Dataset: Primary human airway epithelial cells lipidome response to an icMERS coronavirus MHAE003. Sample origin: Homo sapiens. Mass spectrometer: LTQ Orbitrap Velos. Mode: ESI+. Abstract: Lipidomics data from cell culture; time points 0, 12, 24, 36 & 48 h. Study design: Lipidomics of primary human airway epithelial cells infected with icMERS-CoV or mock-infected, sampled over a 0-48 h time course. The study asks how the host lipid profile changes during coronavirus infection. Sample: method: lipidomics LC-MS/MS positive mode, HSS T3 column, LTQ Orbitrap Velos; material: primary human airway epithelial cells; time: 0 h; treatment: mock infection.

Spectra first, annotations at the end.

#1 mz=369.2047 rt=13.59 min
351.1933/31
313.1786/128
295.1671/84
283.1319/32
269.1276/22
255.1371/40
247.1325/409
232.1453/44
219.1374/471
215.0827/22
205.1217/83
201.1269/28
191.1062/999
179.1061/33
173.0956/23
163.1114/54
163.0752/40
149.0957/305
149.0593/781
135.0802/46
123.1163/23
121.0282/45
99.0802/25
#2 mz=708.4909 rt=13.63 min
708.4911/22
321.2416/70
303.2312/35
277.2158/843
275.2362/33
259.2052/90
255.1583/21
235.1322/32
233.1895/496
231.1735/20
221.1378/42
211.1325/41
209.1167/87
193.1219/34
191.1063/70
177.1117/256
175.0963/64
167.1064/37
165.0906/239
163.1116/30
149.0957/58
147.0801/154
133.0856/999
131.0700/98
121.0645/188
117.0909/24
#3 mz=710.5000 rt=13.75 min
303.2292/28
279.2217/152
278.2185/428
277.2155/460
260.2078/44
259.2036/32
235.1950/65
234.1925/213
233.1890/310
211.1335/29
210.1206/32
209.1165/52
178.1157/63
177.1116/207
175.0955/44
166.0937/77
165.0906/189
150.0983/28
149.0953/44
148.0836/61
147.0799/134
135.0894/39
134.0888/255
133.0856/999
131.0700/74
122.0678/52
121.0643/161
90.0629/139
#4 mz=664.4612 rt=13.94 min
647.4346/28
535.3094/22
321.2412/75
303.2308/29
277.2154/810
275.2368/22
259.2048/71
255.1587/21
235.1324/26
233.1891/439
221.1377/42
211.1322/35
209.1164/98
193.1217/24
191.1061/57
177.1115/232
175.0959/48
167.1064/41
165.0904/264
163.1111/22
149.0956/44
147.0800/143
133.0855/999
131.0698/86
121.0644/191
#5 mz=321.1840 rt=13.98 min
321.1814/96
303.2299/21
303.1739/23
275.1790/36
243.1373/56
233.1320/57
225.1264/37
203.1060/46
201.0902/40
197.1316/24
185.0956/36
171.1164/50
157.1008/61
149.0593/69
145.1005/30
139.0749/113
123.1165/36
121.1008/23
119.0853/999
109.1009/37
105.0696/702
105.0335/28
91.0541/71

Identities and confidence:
1 (369.2047): Composition C23H29O4+; not identified further. Likely class: Organooxygen compounds.
2 (708.4909): C36H70NO12+; most likely C36H66O12 as [M+NH4]+. No structure assigned.
Structure candidates for C36H66O12 [M+NH4]+, most likely first: Octoxynol-11, CC(C)(C)CC(C)(C)c1ccc(OCCOCCOCCOCCOCCOCCOCCOCCOCCOCCOCCO)cc1 (0.44) | CCCCCCCCc1ccc(OCCOCCOCCOCCOCCOCCOCCOCCOCCOCCOCCO)cc1 (0.20) | something else (0.36)
3 (710.5000): Composition C34H73NNaO12+; not identified further. This ion alone may not settle the call.
4 (664.4612): Assigned ions: 277.2154 C18H29O2+, 233.1891 C16H25O+, 165.0904 C10H13O2+, 133.0855 C6H13O3+. C34H66NO11+; most likely C34H62O11 as [M+NH4]+. No structure assigned. Likely class: Benzene and substituted derivatives.
Structure candidates for C34H62O11 [M+NH4]+, most likely first: Oxtoxynol-10, CC(C)(C)CC(C)(C)c1ccc(OCCOCCOCCOCCOCCOCCOCCOCCOCCOCCO)cc1 (0.47) | CCCCCCCCc1ccc(OCCOCCOCCOCCOCCOCCOCCOCCOCCOCCO)cc1 (0.09) | CCCCCC(C)(C)c1ccc(OCCOCCOCCOCCOCCOCCOCCOCCOCCOCCO)cc1 (0.03) | something else (0.41)
5 (321.1840): Main product ions: 157.1008 C12H13+, 149.0593 C9H9O2+, 139.0749 C8H11O2+, 119.0853 C9H11+, 105.0696 C8H9+, 91.0541 C7H7+. Composition C22H25O2+; not identified further.
